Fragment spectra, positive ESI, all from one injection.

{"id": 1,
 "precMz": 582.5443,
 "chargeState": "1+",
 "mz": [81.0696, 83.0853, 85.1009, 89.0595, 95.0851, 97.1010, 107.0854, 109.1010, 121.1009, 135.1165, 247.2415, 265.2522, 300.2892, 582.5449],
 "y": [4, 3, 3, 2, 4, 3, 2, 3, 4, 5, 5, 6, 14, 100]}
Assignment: Best ion formula, uncertain: C36H72NO4+. Estimated probability 0.78. RT = 203 s CE 35.
Fragment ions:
- 81.0696 = C6H9+
- 83.0853 = C6H11+
- 85.1009 = C6H13+
- 95.0851 = C7H11+
- 97.1010 = C7H13+
- 107.0854 = C8H11+
- 109.1010 = C8H13+
- 121.1009 = C9H13+
- 135.1165 = C10H15+
- 247.2415 = C18H31+
- 265.2522 = C18H33O+
- 300.2892 = C18H38NO2+
- 582.5449 = C36H72NO4+ (precursor)

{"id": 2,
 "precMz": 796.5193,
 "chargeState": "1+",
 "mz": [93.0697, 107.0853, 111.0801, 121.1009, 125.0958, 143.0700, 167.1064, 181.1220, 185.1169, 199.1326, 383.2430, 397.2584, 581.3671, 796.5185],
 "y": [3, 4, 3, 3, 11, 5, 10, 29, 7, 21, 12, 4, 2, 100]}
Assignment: Level 2: Trinactin | C43H70O12 | [M+NH4]+ | CCC1CC2CCC(O2)C(C)C(=O)OC(CC)CC2CCC(O2)C(C)C(=O)OC(CC)CC2CCC(O2)C(C)C(=O)OC(C)CC2CCC(O2)C(C)C(=O)O1. (Phenylpropanoids and polyketides / Macrolides and analogues). RT = 165 s CE 35.
Fragment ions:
- 93.0697 = C7H9+
- 107.0853 = C8H11+
- 111.0801 = C7H11O+
- 121.1009 = C9H13+
- 125.0958 = C8H13O+
- 143.0700 = C7H11O3+
- 167.1064 = C10H15O2+
- 181.1220 = C11H17O2+
- 185.1169 = C10H17O3+
- 199.1326 = C11H19O3+
- 383.2430 = C21H35O6+
- 397.2584 = C22H37O6+
- 796.5185 = C43H74NO12+ (precursor)

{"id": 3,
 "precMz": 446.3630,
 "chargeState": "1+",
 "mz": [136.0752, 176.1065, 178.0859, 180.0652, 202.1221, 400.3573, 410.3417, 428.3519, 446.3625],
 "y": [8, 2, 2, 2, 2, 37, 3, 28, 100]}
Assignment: Level 4: C28H48NO3+. RT = 218 s CE 35.
Fragment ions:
- 136.0752 = C8H10NO+
- 176.1065 = C11H14NO+
- 178.0859 = C10H12NO2+
- 180.0652 = C9H10NO3+
- 202.1221 = C13H16NO+
- 400.3573 = C27H46NO+ loss of CH2O2
- 410.3417 = C28H44NO+ loss of 2 H2O
- 428.3519 = C28H46NO2+ loss of H2O
- 446.3625 = C28H48NO3+ (precursor)

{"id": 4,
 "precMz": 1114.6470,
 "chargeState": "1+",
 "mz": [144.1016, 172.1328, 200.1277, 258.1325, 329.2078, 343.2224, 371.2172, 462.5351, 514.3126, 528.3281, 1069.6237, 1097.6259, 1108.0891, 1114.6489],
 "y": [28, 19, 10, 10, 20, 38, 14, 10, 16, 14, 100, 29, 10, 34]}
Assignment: Composition C53H92N7O18+; not identified further. Estimated probability 0.97. RT = 167 s CE 35.
Ranked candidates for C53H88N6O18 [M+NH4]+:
- Streptodepsipeptide P11A, CCC1OC(=O)C(C(C)C)NC(=O)C(C)OC(=O)C(C(C)C)NC(=O)C(C(C)C)OC(=O)C(C(C)C)NC(=O)C(C)OC(=O)C(C(C)C)NC(=O)C(C(C)C)OC(=O)C(C(C)C)NC(=O)C(C)OC(=O)C(C(C)C)NC1=O (0.32)
- something else (0.68)
Fragment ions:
- 144.1016 = C7H14NO2+
- 172.1328 = C9H18NO2+
- 200.1277 = C10H18NO3+
- 258.1325 = C12H20NO5+
- 329.2078 = C17H25N6O+
- 1069.6237 = C52H89N6O17+ loss of CH3NO
- 1114.6489 = C53H92N7O18+ (precursor)

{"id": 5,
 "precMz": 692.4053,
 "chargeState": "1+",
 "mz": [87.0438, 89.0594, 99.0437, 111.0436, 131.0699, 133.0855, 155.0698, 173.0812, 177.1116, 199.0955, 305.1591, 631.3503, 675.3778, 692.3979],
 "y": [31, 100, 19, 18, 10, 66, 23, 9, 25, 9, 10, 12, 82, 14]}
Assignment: Ion C30H62NO16+, likely [M+NH4]+ of C30H58O16; structure open. Estimated probability 0.93. RT = 97 s CE 35.
Fragment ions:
- 87.0438 = C4H7O2+
- 89.0594 = C4H9O2+
- 99.0437 = C5H7O2+
- 111.0436 = C6H7O2+
- 131.0699 = C6H11O3+
- 155.0698 = C8H11O3+
- 173.0812 = C8H13O4+
- 177.1116 = C8H17O4+
- 199.0955 = C10H15O4+
- 305.1591 = C14H25O7+
- 631.3503 = C28H55O15+ loss of C2H7NO
- 675.3778 = C30H59O16+ loss of NH3
- 692.3979 = C30H62NO16+ (precursor)

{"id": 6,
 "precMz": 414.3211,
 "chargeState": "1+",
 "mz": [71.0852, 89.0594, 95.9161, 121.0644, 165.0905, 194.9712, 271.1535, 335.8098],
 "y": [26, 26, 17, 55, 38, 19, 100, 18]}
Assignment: Composition C23H44NO5+; not identified further. Estimated probability 0.99. RT = 143 s CE 35.
Fragment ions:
- 71.0852 = C5H11+
- 121.0644 = C8H9O+
- 165.0905 = C10H13O2+
- 271.1535 = C14H23O5+

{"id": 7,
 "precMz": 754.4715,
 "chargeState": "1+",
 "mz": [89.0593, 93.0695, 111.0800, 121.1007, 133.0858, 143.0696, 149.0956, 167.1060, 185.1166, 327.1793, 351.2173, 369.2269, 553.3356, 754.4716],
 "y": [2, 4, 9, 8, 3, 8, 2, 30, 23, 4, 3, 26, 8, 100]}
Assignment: Composition C40H68NO12+; not identified further. Class: Macrolides and analogues. Estimated probability 1.00. RT = 141 s CE 35.
Fragment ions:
- 89.0593 = C4H9O2+
- 93.0695 = C7H9+
- 111.0800 = C7H11O+
- 121.1007 = C9H13+
- 143.0696 = C7H11O3+
- 149.0956 = C10H13O+
- 167.1060 = C10H15O2+
- 185.1166 = C10H17O3+
- 327.1793 = C17H27O6+
- 351.2173 = C23H29NO2+•
- 369.2269 = C20H33O6+
- 553.3356 = C30H49O9+
- 754.4716 = C40H68NO12+ (precursor)

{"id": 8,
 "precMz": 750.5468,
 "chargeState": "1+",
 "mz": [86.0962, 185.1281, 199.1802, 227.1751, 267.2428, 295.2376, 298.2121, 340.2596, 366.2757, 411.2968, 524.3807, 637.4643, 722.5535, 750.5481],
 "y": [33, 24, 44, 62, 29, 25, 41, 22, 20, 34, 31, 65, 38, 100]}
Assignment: Ion C39H72N7O7+, likely [M+H]+ of C39H71N7O7; structure open. Class: Carboxylic acids and derivatives. Estimated probability 0.99. RT = 127 s CE 35.
Ranked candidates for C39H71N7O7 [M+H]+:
- CC(C)CC1NC(=O)C(C)NC(=O)C(CC(C)C)NC(=O)C(CC(C)C)NC(=O)C(CC(C)C)NC(=O)C(CC(C)C)NC(=O)C(CC(C)C)NC1=O (in silico) (0.13)
- something else (0.87)
Fragment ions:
- 86.0962 = C5H12N+
- 185.1281 = C9H17N2O2+
- 199.1802 = C11H23N2O+
- 227.1751 = C12H23N2O2+
- 267.2428 = C16H31N2O+
- 295.2376 = C17H31N2O2+
- 298.2121 = C15H28N3O3+
- 722.5535 = C38H72N7O6+ loss of CO
- 750.5481 = C39H72N7O7+ (precursor)

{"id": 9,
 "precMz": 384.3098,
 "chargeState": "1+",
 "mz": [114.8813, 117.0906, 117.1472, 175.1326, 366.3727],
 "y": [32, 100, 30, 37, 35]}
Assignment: Composition C22H42NO4+; not identified further. Estimated probability 0.94. RT = 213 s CE 35.
Fragment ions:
- 117.0906 = C6H13O2+
- 175.1326 = C9H19O3+

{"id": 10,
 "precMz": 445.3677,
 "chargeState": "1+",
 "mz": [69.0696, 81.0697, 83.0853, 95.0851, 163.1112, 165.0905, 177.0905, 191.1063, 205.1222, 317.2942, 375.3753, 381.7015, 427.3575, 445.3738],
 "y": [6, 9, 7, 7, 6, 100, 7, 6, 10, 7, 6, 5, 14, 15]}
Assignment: Composition C29H49O3+; not identified further. Class: Prenol lipids. Estimated probability 1.00. RT = 160 s CE 35.
Fragment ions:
- 69.0696 = C5H9+
- 81.0697 = C6H9+
- 83.0853 = C6H11+
- 95.0851 = C7H11+
- 163.1112 = C11H15O+
- 165.0905 = C10H13O2+
- 177.0905 = C11H13O2+
- 191.1063 = C12H15O2+
- 205.1222 = C13H17O2+

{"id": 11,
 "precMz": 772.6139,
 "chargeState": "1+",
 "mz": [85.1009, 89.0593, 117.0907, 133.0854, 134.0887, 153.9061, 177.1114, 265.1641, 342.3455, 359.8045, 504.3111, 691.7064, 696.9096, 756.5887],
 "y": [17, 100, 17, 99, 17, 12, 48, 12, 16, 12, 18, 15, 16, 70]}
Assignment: Ion C40H86NO12+, likely [M+NH4]+ of C40H82O12; structure open. Class: Organooxygen compounds. Estimated probability 0.92. RT = 223 s CE 35.
Ranked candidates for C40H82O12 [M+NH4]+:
- CCCCCCCCCCCCCCCCCCOCCOCCOCCOCCOCCOCCOCCOCCOCCOCCOCCO (0.49)
- something else (0.51)
Fragment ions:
- 85.1009 = C6H13+
- 89.0593 = C4H9O2+
- 117.0907 = C6H13O2+
- 177.1114 = C8H17O4+
- 265.1641 = C12H25O6+

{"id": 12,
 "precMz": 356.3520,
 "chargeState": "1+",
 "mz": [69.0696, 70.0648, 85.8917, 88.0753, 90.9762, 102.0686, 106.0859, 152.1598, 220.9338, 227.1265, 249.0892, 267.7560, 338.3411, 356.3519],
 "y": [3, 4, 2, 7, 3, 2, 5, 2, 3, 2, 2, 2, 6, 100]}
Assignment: Composition C22H46NO2+; not identified further. Estimated probability 0.92. RT = 151 s CE 35.
Ranked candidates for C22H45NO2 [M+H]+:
- n-oleyldiethanolamine, CCCCCCCCC=CCCCCCCCCN(CCO)CCO (0.10)
- something else (0.90)
Fragment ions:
- 69.0696 = C5H9+
- 70.0648 = C4H8N+
- 88.0753 = C4H10NO+
- 106.0859 = C4H12NO2+
- 338.3411 = C22H44NO+ loss of H2O
- 356.3519 = C22H46NO2+ (precursor)

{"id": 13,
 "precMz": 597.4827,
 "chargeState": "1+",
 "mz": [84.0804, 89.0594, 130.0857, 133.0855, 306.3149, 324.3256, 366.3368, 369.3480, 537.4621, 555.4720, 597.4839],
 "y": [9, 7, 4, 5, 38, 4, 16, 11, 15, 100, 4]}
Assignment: Best formula C34H64N2O6 as [M+H]+; not identified further. RT = 219 s CE 35.
Fragment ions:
- 84.0804 = C5H10N+
- 306.3149 = C21H40N+
- 324.3256 = C21H42NO+
- 366.3368 = C23H44NO2+
- 537.4621 = C32H61N2O4+ loss of C2H4O2
- 555.4720 = C32H63N2O5+ loss of C2H2O
- 597.4839 = C34H65N2O6+ (precursor)

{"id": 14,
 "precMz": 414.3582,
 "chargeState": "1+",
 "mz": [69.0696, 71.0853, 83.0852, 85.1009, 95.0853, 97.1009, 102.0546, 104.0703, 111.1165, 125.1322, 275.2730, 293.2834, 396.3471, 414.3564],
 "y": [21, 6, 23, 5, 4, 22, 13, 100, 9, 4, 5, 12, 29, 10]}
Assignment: Composition C24H48NO4+; not identified further. Class: Carboxylic acids and derivatives. Estimated probability 1.00. RT = 165 s CE 35.
Fragment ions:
- 69.0696 = C5H9+
- 71.0853 = C5H11+
- 83.0852 = C6H11+
- 85.1009 = C6H13+
- 97.1009 = C7H13+
- 102.0546 = C4H8NO2+
- 104.0703 = C4H10NO2+
- 111.1165 = C8H15+
- 293.2834 = C20H37O+
- 396.3471 = C24H46NO3+ loss of H2O
- 414.3564 = C24H48NO4+ (precursor)

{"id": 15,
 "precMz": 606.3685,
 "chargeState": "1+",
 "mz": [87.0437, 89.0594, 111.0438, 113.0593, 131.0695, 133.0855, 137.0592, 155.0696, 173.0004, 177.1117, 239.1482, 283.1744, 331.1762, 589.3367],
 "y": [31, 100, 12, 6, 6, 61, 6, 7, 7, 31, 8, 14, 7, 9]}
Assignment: Ion C26H56NO14+, likely [M+NH4]+ of C26H52O14; structure open. Estimated probability 0.94. RT = 96 s CE 35.
Ranked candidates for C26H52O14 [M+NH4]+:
- COC(=O)CCOCCOCCOCCOCCOCCOCCOCCOCCOCCOCCOCCO (0.27)
- OCCOCCOCCOCCOCCOCCOC=COCCOCCOCCOCCOCCOCCO (in silico) (0.04)
- CC(=O)OCCOCCOCCOCCOCCOCCOCCOCCOCCOCCOCCOCCO (in silico) (0.03)
- something else (0.66)
Fragment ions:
- 87.0437 = C4H7O2+
- 89.0594 = C4H9O2+
- 111.0438 = C6H7O2+
- 113.0593 = C6H9O2+
- 131.0695 = C6H11O3+
- 137.0592 = C8H9O2+
- 155.0696 = C8H11O3+
- 177.1117 = C8H17O4+
- 239.1482 = C10H23O6+
- 283.1744 = C12H27O7+

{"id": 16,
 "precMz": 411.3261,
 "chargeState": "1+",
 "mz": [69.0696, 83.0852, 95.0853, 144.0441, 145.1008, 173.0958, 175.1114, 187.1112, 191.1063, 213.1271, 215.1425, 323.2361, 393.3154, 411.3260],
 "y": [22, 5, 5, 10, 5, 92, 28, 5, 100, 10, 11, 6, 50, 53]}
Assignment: Composition C28H43O2+; not identified further. Estimated probability 1.00. RT = 196 s CE 35.
Fragment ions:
- 69.0696 = C5H9+
- 83.0852 = C6H11+
- 95.0853 = C7H11+
- 145.1008 = C11H13+
- 173.0958 = C12H13O+
- 175.1114 = C12H15O+
- 187.1112 = C13H15O+
- 191.1063 = C12H15O2+
- 213.1271 = C15H17O+
- 215.1425 = C15H19O+
- 323.2361 = C23H31O+ loss of C5H12O
- 393.3154 = C28H41O+ loss of H2O
- 411.3260 = C28H43O2+ (precursor)

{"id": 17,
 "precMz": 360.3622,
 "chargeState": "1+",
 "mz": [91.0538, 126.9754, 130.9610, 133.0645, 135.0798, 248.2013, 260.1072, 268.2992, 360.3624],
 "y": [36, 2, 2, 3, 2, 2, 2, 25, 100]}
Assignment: Composition C25H46N+; not identified further. Class: Benzene and substituted derivatives. Estimated probability 1.00. RT = 150 s CE 35.
Fragment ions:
- 91.0538 = C7H7+
- 268.2992 = C18H38N+ loss of C7H8
- 360.3624 = C25H46N+ (precursor)

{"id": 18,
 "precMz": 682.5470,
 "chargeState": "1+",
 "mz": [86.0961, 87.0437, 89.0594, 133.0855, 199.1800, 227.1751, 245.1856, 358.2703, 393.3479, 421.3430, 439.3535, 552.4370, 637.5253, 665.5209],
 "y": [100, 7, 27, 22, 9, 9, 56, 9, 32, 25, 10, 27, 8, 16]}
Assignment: Ion C37H72N5O6+, likely [M+NH4]+ of C37H68N4O6; structure open. Estimated probability 0.91. RT = 206 s CE 35.
Fragment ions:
- 86.0961 = C5H12N+
- 87.0437 = C4H7O2+
- 199.1800 = C11H23N2O+
- 227.1751 = C12H23N2O2+
- 245.1856 = C12H25N2O3+
- 393.3479 = C24H45N2O2+
- 439.3535 = C25H47N2O4+
- 637.5253 = C36H69N4O5+ loss of CH3NO
- 665.5209 = C37H69N4O6+ loss of NH3

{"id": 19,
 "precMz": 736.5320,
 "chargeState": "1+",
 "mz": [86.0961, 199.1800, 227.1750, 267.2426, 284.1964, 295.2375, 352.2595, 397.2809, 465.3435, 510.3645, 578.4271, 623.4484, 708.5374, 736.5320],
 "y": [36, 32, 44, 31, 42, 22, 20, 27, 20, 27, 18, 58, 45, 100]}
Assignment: Ion C38H70N7O7+, likely [M+H]+ of C38H69N7O7; structure open. Estimated probability 0.94. RT = 125 s CE 35.
Fragment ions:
- 86.0961 = C5H12N+
- 199.1800 = C11H23N2O+
- 227.1750 = C12H23N2O2+
- 267.2426 = C16H31N2O+
- 284.1964 = C14H26N3O3+
- 295.2375 = C17H31N2O2+
- 510.3645 = C26H48N5O5+
- 578.4271 = C31H56N5O5+
- 623.4484 = C32H59N6O6+
- 708.5374 = C37H70N7O6+ loss of CO
- 736.5320 = C38H70N7O7+ (precursor)

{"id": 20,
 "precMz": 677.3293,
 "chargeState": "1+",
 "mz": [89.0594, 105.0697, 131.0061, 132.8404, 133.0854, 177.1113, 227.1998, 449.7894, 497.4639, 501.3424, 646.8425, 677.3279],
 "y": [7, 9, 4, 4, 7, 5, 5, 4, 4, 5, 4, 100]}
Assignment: Ion C34H54KO11+, likely [M+K]+ of C34H54O11; structure open. This ion alone may not settle the call. Estimated probability 0.91. RT = 111 s CE 35.
Fragment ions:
- 89.0594 = C4H9O2+
- 105.0697 = C8H9+
- 177.1113 = C8H17O4+
- 227.1998 = C14H27O2+
- 501.3424 = C27H49O8+
- 677.3279 = C34H54KO11+ (precursor)

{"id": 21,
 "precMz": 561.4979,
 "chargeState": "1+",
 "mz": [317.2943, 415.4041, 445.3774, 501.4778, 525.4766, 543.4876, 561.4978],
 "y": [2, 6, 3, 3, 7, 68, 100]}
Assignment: Ion C35H65N2O3+, likely [M+H]+ of C35H64N2O3; structure open. Estimated probability 0.71. RT = 168 s CE 35.
Ranked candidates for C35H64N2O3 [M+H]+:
- CCCCCCCCCCCCC(O)C1CCC(C(O)CCCCCCCCCCCCCc2ncccn2)O1 (in silico) (0.10)
- CCCCCCCCCCCCCC(O)C1CCC(C(O)CCCCCCCCCCCCc2ncccn2)O1 (in silico) (0.03)
- something else (0.87)
Fragment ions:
- 415.4041 = C28H51N2+
- 501.4778 = C33H61N2O+ loss of C2H4O2
- 525.4766 = C35H61N2O+ loss of 2 H2O
- 543.4876 = C35H63N2O2+ loss of H2O
- 561.4978 = C35H65N2O3+ (precursor)

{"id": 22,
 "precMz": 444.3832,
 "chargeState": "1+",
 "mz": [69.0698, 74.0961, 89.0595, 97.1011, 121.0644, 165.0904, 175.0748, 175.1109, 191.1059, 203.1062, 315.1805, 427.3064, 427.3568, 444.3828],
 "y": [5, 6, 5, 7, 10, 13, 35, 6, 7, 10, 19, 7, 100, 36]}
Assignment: Level 4: C29H50NO2+. RT = 228 s CE 35.
Fragment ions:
- 69.0698 = C5H9+
- 74.0961 = C4H12N+
- 97.1011 = C7H13+
- 121.0644 = C8H9O+
- 165.0904 = C10H13O2+
- 175.0748 = C11H11O2+
- 175.1109 = C12H15O+
- 191.1059 = C12H15O2+
- 203.1062 = C13H15O2+
- 427.3568 = C29H47O2+ loss of NH3
- 444.3828 = C29H50NO2+ (precursor)

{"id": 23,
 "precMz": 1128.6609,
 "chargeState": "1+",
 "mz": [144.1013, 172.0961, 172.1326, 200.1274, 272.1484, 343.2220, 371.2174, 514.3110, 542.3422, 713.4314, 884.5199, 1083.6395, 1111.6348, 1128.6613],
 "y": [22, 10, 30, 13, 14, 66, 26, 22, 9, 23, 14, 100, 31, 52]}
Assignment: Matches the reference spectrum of valinomycin. Formula C54H90N6O18, ion [M+NH4]+, structure C1(O)=NC(C(C)C)C(=O)OC(C(C)C)C(O)=NC(C(C)C)C(=O)OC(C)C(O)=NC(C(C)C)C(=O)OC(C(C)C)C(O)=NC(C(C)C)C(=O)OC(C)C(O)=NC(C(C)C)C(=O)OC(C(C)C)C(O)=NC(C(C)C)C(=O)OC1C. RT = 183 s CE 35.
Fragment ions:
- 144.1013 = C7H14NO2+
- 172.0961 = C8H14NO3+
- 172.1326 = C9H18NO2+
- 200.1274 = C10H18NO3+
- 272.1484 = C13H22NO5+
- 1083.6395 = C53H91N6O17+ loss of CH3NO
- 1111.6348 = C54H91N6O18+ loss of NH3
- 1128.6613 = C54H94N7O18+ (precursor)

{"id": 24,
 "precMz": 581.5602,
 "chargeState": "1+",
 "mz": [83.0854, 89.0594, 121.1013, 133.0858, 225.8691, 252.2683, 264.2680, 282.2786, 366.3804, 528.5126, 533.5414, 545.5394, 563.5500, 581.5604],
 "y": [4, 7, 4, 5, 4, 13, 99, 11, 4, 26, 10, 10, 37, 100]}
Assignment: Ion C36H73N2O3+, likely [M+NH4]+ of C36H69NO3; structure open. Class: Sphingolipids. Estimated probability 0.91. RT = 181 s CE 35.
Fragment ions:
- 83.0854 = C6H11+
- 121.1013 = C9H13+
- 252.2683 = C17H34N+
- 264.2680 = C18H34N+
- 282.2786 = C18H36NO+
- 528.5126 = C36H66NO+ loss of 2 H2O + NH3
- 545.5394 = C36H69N2O+ loss of 2 H2O
- 563.5500 = C36H71N2O2+ loss of H2O
- 581.5604 = C36H73N2O3+ (precursor)

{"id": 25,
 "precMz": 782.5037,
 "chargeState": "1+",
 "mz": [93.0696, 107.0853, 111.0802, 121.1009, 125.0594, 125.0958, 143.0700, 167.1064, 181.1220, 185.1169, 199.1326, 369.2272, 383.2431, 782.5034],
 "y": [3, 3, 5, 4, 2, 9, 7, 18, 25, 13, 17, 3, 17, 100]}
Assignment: Putatively Dinactin (C42H68O12, [M+NH4]+): CCC1CC2CCC(O2)C(C)C(=O)OC(C)CC2CCC(O2)C(C)C(=O)OC(CC)CC2CCC(O2)C(C)C(=O)OC(C)CC2CCC(O2)C(C)C(=O)O1. RT = 159 s CE 35.
Fragment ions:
- 93.0696 = C7H9+
- 111.0802 = C7H11O+
- 121.1009 = C9H13+
- 125.0958 = C8H13O+
- 143.0700 = C7H11O3+
- 167.1064 = C10H15O2+
- 181.1220 = C11H17O2+
- 185.1169 = C10H17O3+
- 199.1326 = C11H19O3+
- 369.2272 = C20H33O6+
- 383.2431 = C21H35O6+
- 782.5034 = C42H72NO12+ (precursor)

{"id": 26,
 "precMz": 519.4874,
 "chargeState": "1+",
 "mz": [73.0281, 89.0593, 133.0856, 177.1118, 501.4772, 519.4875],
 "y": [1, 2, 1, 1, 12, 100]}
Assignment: Formula C33H62N2O2 ([M+H]+), rings plus double bonds: 4. No structure assigned. RT = 180 s CE 35.
Fragment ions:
- 73.0281 = C3H5O2+
- 501.4772 = C33H61N2O+ loss of H2O
- 519.4875 = C33H63N2O2+ (precursor)

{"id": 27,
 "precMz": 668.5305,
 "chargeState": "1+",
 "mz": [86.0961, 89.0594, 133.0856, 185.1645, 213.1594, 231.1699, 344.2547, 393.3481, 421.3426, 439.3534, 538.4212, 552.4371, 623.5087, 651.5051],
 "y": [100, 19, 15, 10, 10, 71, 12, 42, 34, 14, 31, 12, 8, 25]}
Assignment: Ion C36H70N5O6+, likely [M+NH4]+ of C36H66N4O6; structure open. Estimated probability 0.97. RT = 196 s CE 35.
Fragment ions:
- 86.0961 = C5H12N+
- 185.1645 = C10H21N2O+
- 213.1594 = C11H21N2O2+
- 231.1699 = C11H23N2O3+
- 421.3426 = C25H45N2O3+
- 439.3534 = C25H47N2O4+
- 623.5087 = C35H67N4O5+ loss of CH3NO
- 651.5051 = C36H67N4O6+ loss of NH3

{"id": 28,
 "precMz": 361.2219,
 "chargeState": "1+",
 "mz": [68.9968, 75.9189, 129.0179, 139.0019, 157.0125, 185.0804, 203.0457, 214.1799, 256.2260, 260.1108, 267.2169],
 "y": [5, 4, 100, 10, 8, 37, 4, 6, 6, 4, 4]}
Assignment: [M+H]+ of Tributyl citrate (C18H32O7); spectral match. C(C)CCOC(=O)C(O)(CC(=O)OCCCC)CC(=O)OCCCC. Belongs to Carboxylic acids and derivatives. RT = 133 s CE 35.
Fragment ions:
- 68.9968 = C3HO2+
- 129.0179 = C5H5O4+
- 157.0125 = C6H5O5+
- 185.0804 = C9H13O4+

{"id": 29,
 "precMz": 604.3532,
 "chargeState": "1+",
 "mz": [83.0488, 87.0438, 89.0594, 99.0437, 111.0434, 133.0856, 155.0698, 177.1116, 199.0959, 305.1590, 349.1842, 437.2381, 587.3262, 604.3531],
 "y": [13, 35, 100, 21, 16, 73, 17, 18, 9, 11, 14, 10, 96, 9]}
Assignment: Ion C26H54NO14+, likely [M+NH4]+ of C26H50O14; structure open. Estimated probability 0.91. RT = 97 s CE 35.
Fragment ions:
- 83.0488 = C5H7O+
- 87.0438 = C4H7O2+
- 89.0594 = C4H9O2+
- 99.0437 = C5H7O2+
- 111.0434 = C6H7O2+
- 155.0698 = C8H11O3+
- 177.1116 = C8H17O4+
- 199.0959 = C10H15O4+
- 305.1590 = C14H25O7+
- 587.3262 = C26H51O14+ loss of NH3
- 604.3531 = C26H54NO14+ (precursor)

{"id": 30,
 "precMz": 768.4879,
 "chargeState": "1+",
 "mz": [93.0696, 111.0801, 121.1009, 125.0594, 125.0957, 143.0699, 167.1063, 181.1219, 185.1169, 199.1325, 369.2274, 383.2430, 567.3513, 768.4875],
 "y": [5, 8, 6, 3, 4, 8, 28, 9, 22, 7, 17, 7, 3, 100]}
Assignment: [M+NH4]+, C41H66O12, CCC1CC2CCC(O2)C(C)C(=O)OC(C)CC2CCC(O2)C(C)C(=O)OC(C)CC2CCC(O2)C(C)C(=O)OC(C)CC2CCC(O2)C(C)C(=O)O1, Monactin [level 2]. RT = 150 s CE 35.
Fragment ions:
- 93.0696 = C7H9+
- 111.0801 = C7H11O+
- 121.1009 = C9H13+
- 125.0594 = C7H9O2+
- 125.0957 = C8H13O+
- 143.0699 = C7H11O3+
- 167.1063 = C10H15O2+
- 181.1219 = C11H17O2+
- 185.1169 = C10H17O3+
- 199.1325 = C11H19O3+
- 369.2274 = C20H33O6+
- 383.2430 = C21H35O6+
- 567.3513 = C31H51O9+
- 768.4875 = C41H70NO12+ (precursor)

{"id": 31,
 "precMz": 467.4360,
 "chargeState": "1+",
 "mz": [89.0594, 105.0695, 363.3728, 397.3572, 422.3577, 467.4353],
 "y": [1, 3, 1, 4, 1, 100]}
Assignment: Ion C32H55N2+, likely [M]+ of C32H55N2; structure open. Estimated probability 0.95. RT = 169 s CE 35.
Ranked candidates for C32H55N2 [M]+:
- CCCCCCCCCCCCCCCCc1n(CCCCC)cc[n+]1CCc1ccccc1 (in silico) (0.21)
- something else (0.79)
Fragment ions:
- 105.0695 = C8H9+
- 363.3728 = C24H47N2+
- 397.3572 = C27H45N2+ loss of C5H10
- 467.4353 = C32H55N2+ (precursor)

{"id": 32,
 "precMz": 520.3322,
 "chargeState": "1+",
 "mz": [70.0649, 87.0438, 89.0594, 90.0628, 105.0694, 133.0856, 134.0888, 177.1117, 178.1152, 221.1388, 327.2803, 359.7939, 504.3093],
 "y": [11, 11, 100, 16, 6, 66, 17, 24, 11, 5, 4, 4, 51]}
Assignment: undecaethylene glycol, OCCOCCOCCOCCOCCOCCOCCOCCOCCOCCOCCO or a close isomer (C22H46O12, [M+NH4]+). Class: Organooxygen compounds. Estimated probability 0.92. RT = 98 s CE 35.
Ranked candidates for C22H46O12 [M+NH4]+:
- undecaethylene glycol, OCCOCCOCCOCCOCCOCCOCCOCCOCCOCCOCCO (0.46)
- something else (0.54)
Fragment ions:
- 87.0438 = C4H7O2+
- 89.0594 = C4H9O2+
- 105.0694 = C8H9+
- 177.1117 = C8H17O4+

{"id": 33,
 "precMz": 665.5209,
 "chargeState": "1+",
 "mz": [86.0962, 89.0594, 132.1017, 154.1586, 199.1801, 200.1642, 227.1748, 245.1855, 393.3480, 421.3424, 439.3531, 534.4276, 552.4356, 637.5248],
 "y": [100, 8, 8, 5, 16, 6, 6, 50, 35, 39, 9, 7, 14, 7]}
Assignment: Ion C37H69N4O6+, likely [M+H]+ of C37H68N4O6; structure open. Estimated probability 0.94. RT = 204 s CE 35.
Fragment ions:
- 86.0962 = C5H12N+
- 132.1017 = C6H14NO2+
- 154.1586 = C10H20N+
- 199.1801 = C11H23N2O+
- 200.1642 = C11H22NO2+
- 227.1748 = C12H23N2O2+
- 245.1855 = C12H25N2O3+
- 393.3480 = C24H45N2O2+
- 421.3424 = C25H45N2O3+
- 439.3531 = C25H47N2O4+
- 552.4356 = C31H58N3O5+
- 637.5248 = C36H69N4O5+ loss of CO

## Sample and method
Organism or sample type: Homo sapiens
MS platform: Obitrap ID-X Tribrid
Study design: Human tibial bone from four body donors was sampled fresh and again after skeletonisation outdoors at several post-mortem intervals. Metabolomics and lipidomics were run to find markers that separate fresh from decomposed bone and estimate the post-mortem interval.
Sample metadata: method: reversed-phase C18, positive ESI, lipidomics; time: 219 days post-mortem; material: tibial bone; decomposition stage: Skeletonised; clinical group: deceased body donor
Title: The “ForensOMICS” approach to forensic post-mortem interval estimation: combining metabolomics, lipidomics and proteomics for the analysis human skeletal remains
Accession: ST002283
